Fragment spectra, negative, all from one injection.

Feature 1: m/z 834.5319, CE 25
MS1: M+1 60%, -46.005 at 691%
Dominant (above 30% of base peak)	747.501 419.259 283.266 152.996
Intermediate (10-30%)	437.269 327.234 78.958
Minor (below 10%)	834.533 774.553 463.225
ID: Lipid: PS 18:0_22:6 (C46H78NO10P, [M-H]-). Double-bond positions are not determined. It comes off at 9.5 min.
Annotated peaks: 152.996 C3H6O5P- | 327.234 C22H31O2- | 419.259 C21H40O6P- | 437.269 C21H42O7P- | 747.501 C43H72O8P- (C3H5NO2 lost) | 834.533 precursor

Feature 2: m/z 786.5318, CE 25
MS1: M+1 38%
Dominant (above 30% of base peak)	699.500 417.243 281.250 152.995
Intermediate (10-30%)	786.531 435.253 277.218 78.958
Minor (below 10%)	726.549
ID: Head-group and chain ions give phosphatidylserine: PS 18:1_18:1, C42H78NO10P, [M-H]-. Double-bond positions are not determined. It comes off at 9.5 min.
Annotated peaks: 152.995 C3H6O5P- | 277.218 C18H29O2- | 281.250 C18H33O2- | 417.243 C21H38O6P- | 435.253 C21H40O7P- | 699.500 C39H72O8P- (C3H5NO2 lost) | 786.531 precursor

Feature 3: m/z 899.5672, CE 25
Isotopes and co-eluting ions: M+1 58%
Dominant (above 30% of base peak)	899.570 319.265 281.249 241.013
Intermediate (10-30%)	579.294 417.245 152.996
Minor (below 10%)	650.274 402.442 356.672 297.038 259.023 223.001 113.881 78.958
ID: Fragments are those of a phosphatidylinositol. Mass fits PI 18:1_21:3, C48H85O13P, as [M-H]-. It comes off at 9.5 min.
Annotated peaks: 152.996 C3H6O5P- | 223.001 C6H8O7P- | 241.013 C6H10O8P- | 259.023 C6H12O9P- | 281.249 C18H33O2- | 297.038 C9H14O9P- | 319.265 C21H35O2- | 417.245 C28H33O3- | 579.294 C27H48O11P- | 899.570 precursor

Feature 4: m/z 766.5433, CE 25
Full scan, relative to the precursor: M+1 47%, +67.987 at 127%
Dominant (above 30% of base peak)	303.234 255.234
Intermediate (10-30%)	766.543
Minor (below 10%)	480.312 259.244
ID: Composition C43H77NO8P-; not identified further. Class: Glycerophospholipids. It comes off at 9.5 min.
Annotated peaks: 255.234 C16H31O2- | 259.244 C19H31- | 303.234 C20H31O2- | 480.312 C23H47NO7P- | 766.543 precursor

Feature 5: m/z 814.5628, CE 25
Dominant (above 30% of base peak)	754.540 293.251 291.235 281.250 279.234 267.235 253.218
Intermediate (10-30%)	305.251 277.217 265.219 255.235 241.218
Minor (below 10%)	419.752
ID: Level 3: PC 35:3 | C43H80NO8P | [M+HCOO]-. Sum composition; the individual chains are not resolved. It comes off at 9.5 min.
Annotated peaks: 241.218 C15H29O2- | 253.218 C16H29O2- | 277.217 C18H29O2- | 279.234 C18H31O2- | 281.250 C18H33O2- | 754.540 C42H77NO8P- (C2H4O2 lost)

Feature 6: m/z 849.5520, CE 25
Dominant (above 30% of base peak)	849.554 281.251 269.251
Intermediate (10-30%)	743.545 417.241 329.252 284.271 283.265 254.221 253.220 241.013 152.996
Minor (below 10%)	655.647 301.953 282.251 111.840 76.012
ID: phosphatidylinositol; PI 17:0_18:1; C44H83O13P; [M-H]-. It comes off at 9.5 min.
Annotated peaks: 152.996 C3H6O5P- | 241.013 C6H10O8P- | 283.265 C18H35O2- | 849.554 precursor

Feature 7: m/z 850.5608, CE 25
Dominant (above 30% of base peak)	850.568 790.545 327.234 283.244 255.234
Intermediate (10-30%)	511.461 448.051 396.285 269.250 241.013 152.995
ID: PC 16:0_22:6, C46H80NO8P, [M+HCOO]-; phosphatidylcholine by its class-specific fragments. Chain lengths come from the fragments; sn-positions and double-bond positions are open. It comes off at 9.5 min.
Annotated peaks: 241.013 C6H10O8P- | 255.234 C16H31O2- | 269.250 C17H33O2- | 283.244 C21H31- | 327.234 C22H31O2- | 850.568 precursor

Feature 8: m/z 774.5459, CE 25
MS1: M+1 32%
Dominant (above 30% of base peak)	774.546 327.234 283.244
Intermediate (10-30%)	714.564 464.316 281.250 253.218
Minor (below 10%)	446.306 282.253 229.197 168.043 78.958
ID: Composition C45H77NO7P-; not identified further. Class: Glycerophospholipids. It comes off at 9.6 min.
Annotated peaks: 168.043 C4H11NO4P- | 229.197 C17H25- | 253.218 C16H29O2- | 281.250 C18H33O2- | 283.244 C21H31- | 327.234 C22H31O2- | 446.306 C23H45NO5P- | 464.316 C23H47NO6P- | 774.546 precursor

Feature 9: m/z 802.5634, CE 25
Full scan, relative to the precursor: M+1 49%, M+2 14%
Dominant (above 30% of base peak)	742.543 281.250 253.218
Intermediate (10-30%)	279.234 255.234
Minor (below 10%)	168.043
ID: PC 16:1_18:1, C42H80NO8P, [M+HCOO]-; phosphatidylcholine by its class-specific fragments. Chain lengths come from the fragments; sn-positions and double-bond positions are open. It comes off at 9.6 min.
Annotated peaks: 168.043 C4H11NO4P- | 253.218 C16H29O2- | 255.234 C16H31O2- | 279.234 C18H31O2- | 281.250 C18H33O2- | 742.543 C41H77NO8P- (C2H4O2 lost)

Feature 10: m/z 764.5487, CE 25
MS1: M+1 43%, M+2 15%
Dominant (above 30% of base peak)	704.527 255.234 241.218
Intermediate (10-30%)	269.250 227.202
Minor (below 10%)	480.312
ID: Level 3: PC 15:0_16:0 | C39H78NO8P | [M+HCOO]-. It comes off at 9.6 min.
Annotated peaks: 227.202 C14H27O2- | 241.218 C15H29O2- | 255.234 C16H31O2- | 269.250 C17H33O2- | 480.312 C23H47NO7P- | 704.527 C38H75NO8P- (C2H4O2 lost)

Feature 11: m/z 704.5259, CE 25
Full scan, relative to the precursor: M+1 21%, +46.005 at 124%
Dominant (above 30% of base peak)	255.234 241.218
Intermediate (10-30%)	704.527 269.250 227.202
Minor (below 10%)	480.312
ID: Composition C38H75NO8P-; not identified further. Class: Glycerophospholipids. It comes off at 9.6 min.
Annotated peaks: 227.202 C14H27O2- | 241.218 C15H29O2- | 255.234 C16H31O2- | 269.250 C17H33O2- | 480.312 C23H47NO7P- | 704.527 precursor

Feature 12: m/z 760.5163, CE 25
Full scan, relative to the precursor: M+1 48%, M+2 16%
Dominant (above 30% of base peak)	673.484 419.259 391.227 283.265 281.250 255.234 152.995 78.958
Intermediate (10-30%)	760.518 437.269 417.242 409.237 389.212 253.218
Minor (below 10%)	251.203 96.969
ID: Lipid: PS 34:1 (C40H76NO10P, [M-H]-). Only the total of carbons and double bonds is known. It comes off at 9.6 min.
Annotated peaks: 152.995 C3H6O5P- | 251.203 C16H27O2- | 253.218 C16H29O2- | 255.234 C16H31O2- | 281.250 C18H33O2- | 283.265 C18H35O2- | 389.212 C19H34O6P- | 391.227 C19H36O6P- | 409.237 C19H38O7P- | 417.242 C21H38O6P- | 419.259 C21H40O6P- | 437.269 C21H42O7P- | 673.484 C37H70O8P- (C3H5NO2 lost) | 760.518 precursor

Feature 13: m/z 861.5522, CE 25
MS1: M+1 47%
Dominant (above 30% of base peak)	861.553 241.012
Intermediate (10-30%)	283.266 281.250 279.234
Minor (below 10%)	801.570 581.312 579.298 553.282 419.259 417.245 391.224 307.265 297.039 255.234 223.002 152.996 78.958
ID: [M-H]- of PI 36:2, C45H83O13P (rule-based lipid annotation). Only the total of carbons and double bonds is known. It comes off at 9.6 min.
Annotated peaks: 152.996 C3H6O5P- | 223.002 C6H8O7P- | 241.012 C6H10O8P- | 255.234 C16H31O2- | 279.234 C18H31O2- | 281.250 C18H33O2- | 297.039 C9H14O9P- | 307.265 C20H35O2- | 417.245 C28H33O3- | 419.259 C21H40O6P- | 581.312 C27H50O11P- | 861.553 precursor

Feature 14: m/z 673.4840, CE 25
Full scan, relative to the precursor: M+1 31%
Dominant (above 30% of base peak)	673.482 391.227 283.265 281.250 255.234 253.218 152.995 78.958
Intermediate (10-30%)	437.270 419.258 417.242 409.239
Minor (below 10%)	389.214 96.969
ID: Fragments are those of a phosphatidic acid. Mass fits PA 34:1, C37H71O8P, as [M-H]-. Possibly an in-source product of scan 12. It comes off at 9.6 min.
Annotated peaks: 152.995 C3H6O5P- | 253.218 C16H29O2- | 255.234 C16H31O2- | 281.250 C18H33O2- | 283.265 C18H35O2- | 391.227 C19H36O6P- | 417.242 C21H38O6P- | 419.258 C21H40O6P- | 673.482 precursor

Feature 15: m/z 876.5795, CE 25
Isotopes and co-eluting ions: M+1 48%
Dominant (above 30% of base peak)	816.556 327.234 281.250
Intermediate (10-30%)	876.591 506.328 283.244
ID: PC 18:1_22:6, C48H82NO8P, [M+HCOO]-; phosphatidylcholine by its class-specific fragments. It comes off at 9.6 min.
Annotated peaks: 281.250 C18H33O2- | 283.244 C21H31- | 327.234 C22H31O2- | 816.556 C47H79NO8P- (C2H4O2 lost)

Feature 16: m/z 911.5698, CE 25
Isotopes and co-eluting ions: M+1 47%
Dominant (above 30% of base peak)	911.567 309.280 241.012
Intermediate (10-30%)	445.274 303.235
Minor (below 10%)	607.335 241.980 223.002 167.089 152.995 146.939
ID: PI 20:1_20:4, C49H85O13P, [M-H]-; phosphatidylinositol by its class-specific fragments. Chain lengths come from the fragments; sn-positions and double-bond positions are open. It comes off at 9.6 min.
Annotated peaks: 223.002 C6H8O7P- | 241.012 C6H10O8P- | 309.280 C20H37O2- | 445.274 C23H42O6P- | 911.567 precursor

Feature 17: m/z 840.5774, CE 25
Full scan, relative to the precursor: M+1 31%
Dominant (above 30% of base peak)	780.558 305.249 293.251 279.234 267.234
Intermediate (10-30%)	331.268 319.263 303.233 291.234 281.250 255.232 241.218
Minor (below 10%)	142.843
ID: Level 3: PC 37:4 | C45H82NO8P | [M+HCOO]-. Sum composition; the individual chains are not resolved. It comes off at 9.6 min.
Annotated peaks: 241.218 C15H29O2- | 267.234 C17H31O2- | 279.234 C18H31O2- | 281.250 C18H33O2- | 291.234 C19H31O2- | 303.233 C20H31O2- | 305.249 C20H33O2- | 780.558 C44H79NO8P- (C2H4O2 lost)

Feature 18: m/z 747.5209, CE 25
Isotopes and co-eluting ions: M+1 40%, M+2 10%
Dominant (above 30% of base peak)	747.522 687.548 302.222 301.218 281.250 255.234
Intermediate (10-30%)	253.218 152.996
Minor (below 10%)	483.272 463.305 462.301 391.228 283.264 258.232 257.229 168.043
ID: [M-H]- of PG 16:0_18:1, C40H77O10P (rule-based lipid annotation). It comes off at 9.6 min.
Annotated peaks: 152.996 C3H6O5P- | 253.218 C16H29O2- | 255.234 C16H31O2- | 257.229 C19H29- | 281.250 C18H33O2- | 283.264 C18H35O2- | 301.218 C20H29O2- | 391.228 C19H36O6P- | 747.522 precursor

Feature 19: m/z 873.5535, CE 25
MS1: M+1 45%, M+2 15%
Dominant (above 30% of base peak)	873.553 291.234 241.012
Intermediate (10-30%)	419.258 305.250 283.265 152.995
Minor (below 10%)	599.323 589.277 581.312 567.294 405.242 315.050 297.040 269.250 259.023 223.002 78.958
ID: phosphatidylinositol; PI 37:3; C46H83O13P; [M-H]-. It comes off at 9.6 min.
Annotated peaks: 152.995 C3H6O5P- | 223.002 C6H8O7P- | 241.012 C6H10O8P- | 259.023 C6H12O9P- | 269.250 C17H33O2- | 283.265 C18H35O2- | 291.234 C19H31O2- | 305.250 C20H33O2- | 315.050 C9H16O10P- | 405.242 C20H38O6P- | 419.258 C21H40O6P- | 581.312 C27H50O11P- | 599.323 C27H52O12P- | 873.553 precursor

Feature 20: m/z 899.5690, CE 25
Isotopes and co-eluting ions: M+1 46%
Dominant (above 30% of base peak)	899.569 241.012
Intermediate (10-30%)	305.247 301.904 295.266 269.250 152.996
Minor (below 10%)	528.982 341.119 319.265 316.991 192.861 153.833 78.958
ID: [M-H]- of PI 39:4, C48H85O13P. It comes off at 9.6 min.
Annotated peaks: 152.996 C3H6O5P- | 241.012 C6H10O8P- | 269.250 C17H33O2- | 295.266 C19H35O2- | 319.265 C21H35O2- | 341.119 C23H17O3- | 899.569 precursor

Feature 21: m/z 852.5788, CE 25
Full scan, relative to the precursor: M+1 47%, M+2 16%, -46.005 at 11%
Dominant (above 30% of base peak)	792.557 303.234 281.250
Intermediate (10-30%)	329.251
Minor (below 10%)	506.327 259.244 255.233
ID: Level 3: PC 18:1_20:4 | C46H82NO8P | [M+HCOO]-. It comes off at 9.6 min.
Annotated peaks: 255.233 C16H31O2- | 259.244 C19H31- | 281.250 C18H33O2- | 303.234 C20H31O2- | 329.251 C22H33O2- | 506.327 C25H49NO7P- | 792.557 C45H79NO8P- (C2H4O2 lost)

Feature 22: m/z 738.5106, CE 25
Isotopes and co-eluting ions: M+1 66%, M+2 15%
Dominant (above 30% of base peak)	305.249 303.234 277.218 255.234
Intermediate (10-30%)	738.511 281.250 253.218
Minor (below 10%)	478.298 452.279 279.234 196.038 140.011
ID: [M-H]- of PE 36:4, C41H74NO8P (rule-based lipid annotation). Sum composition; the individual chains are not resolved. It comes off at 9.6 min.
Annotated peaks: 196.038 C5H11NO5P- | 253.218 C16H29O2- | 255.234 C16H31O2- | 277.218 C18H29O2- | 279.234 C18H31O2- | 281.250 C18H33O2- | 303.234 C20H31O2- | 305.249 C20H33O2- | 452.279 C21H43NO7P- | 738.511 precursor

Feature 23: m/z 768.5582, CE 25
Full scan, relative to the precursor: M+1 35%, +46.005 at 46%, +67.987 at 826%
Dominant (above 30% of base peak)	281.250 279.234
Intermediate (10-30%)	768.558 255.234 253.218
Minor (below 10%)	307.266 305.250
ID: [M-H]- of PE 38:3, C43H80NO8P. It comes off at 9.6 min.
Annotated peaks: 253.218 C16H29O2- | 255.234 C16H31O2- | 279.234 C18H31O2- | 281.250 C18H33O2- | 305.250 C20H33O2- | 307.266 C20H35O2- | 768.558 precursor

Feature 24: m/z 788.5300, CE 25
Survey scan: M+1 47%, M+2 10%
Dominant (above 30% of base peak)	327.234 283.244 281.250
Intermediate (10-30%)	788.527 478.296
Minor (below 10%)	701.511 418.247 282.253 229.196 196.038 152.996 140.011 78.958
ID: Ion C45H75NO8P-, likely [M-H]- of C45H76NO8P; structure open. Class: Glycerophospholipids. It comes off at 9.6 min.
Annotated peaks: 140.011 C2H7NO4P- | 152.996 C3H6O5P- | 196.038 C5H11NO5P- | 229.196 C17H25- | 281.250 C18H33O2- | 283.244 C21H31- | 327.234 C22H31O2- | 478.296 C23H45NO7P- | 788.527 precursor

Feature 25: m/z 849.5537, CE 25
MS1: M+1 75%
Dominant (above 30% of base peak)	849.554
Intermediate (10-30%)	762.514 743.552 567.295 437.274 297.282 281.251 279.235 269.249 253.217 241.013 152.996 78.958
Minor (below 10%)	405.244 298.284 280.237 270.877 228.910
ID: phosphatidylinositol; PI 35:1; C44H83O13P; [M-H]-. It comes off at 9.6 min.
Annotated peaks: 78.958 O3P- | 152.996 C3H6O5P- | 241.013 C6H10O8P- | 269.249 C17H33O2- | 405.244 C27H33O3- | 567.295 C26H48O11P- | 849.554 precursor

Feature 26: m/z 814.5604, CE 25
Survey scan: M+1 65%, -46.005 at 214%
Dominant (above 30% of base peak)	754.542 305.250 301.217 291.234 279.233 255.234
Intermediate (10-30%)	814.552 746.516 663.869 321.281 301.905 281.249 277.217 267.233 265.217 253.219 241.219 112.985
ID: phosphatidylcholine; PC 16:0_19:3; C43H80NO8P; [M+HCOO]-. Chain lengths come from the fragments; sn-positions and double-bond positions are open. It comes off at 9.7 min.
Annotated peaks: 241.219 C15H29O2- | 255.234 C16H31O2- | 267.233 C17H31O2- | 277.217 C18H29O2- | 279.233 C18H31O2- | 281.249 C18H33O2- | 291.234 C19H31O2- | 305.250 C20H33O2- | 321.281 C21H37O2- | 746.516 C43H73NO7P- (CH8O3 lost) | 754.542 C42H77NO8P- (C2H4O2 lost)

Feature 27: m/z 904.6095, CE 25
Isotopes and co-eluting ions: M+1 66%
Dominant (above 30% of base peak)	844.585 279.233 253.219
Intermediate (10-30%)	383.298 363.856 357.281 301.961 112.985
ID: Level 3: PC 42:7 | C50H86NO8P | [M+HCOO]-. Sum composition; the individual chains are not resolved. It comes off at 9.7 min.
Annotated peaks: 253.219 C16H29O2- | 279.233 C18H31O2- | 357.281 C24H37O2-

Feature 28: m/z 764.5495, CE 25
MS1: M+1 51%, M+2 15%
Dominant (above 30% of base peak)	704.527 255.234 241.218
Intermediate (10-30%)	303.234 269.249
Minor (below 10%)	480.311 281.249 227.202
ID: Level 3: PC 15:0_16:0 | C39H78NO8P | [M+HCOO]-. It comes off at 9.7 min.
Annotated peaks: 227.202 C14H27O2- | 241.218 C15H29O2- | 255.234 C16H31O2- | 269.249 C17H33O2- | 281.249 C18H33O2- | 303.234 C20H31O2- | 480.311 C23H47NO7P- | 704.527 C38H75NO8P- (C2H4O2 lost)

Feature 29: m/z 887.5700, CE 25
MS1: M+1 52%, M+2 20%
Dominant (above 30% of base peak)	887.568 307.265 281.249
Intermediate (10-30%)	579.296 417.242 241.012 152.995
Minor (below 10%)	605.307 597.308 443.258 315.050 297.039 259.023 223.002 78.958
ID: Fragments are those of a phosphatidylinositol. Mass fits PI 18:1_20:2, C47H85O13P, as [M-H]-. Double-bond positions are not determined. It comes off at 9.7 min.
Annotated peaks: 152.995 C3H6O5P- | 223.002 C6H8O7P- | 241.012 C6H10O8P- | 259.023 C6H12O9P- | 281.249 C18H33O2- | 297.039 C9H14O9P- | 307.265 C20H35O2- | 315.050 C9H16O10P- | 417.242 C21H38O6P- | 443.258 C23H40O6P- | 579.296 C27H48O11P- | 597.308 C27H50O12P- | 887.568 precursor

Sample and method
Organism or sample type: Homo sapiens
MS platform: ABI Sciex 6600 TripleTOF
Genotype: circLARP2 knockout
Strain: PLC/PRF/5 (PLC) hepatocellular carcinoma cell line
Material: Cultured cells
This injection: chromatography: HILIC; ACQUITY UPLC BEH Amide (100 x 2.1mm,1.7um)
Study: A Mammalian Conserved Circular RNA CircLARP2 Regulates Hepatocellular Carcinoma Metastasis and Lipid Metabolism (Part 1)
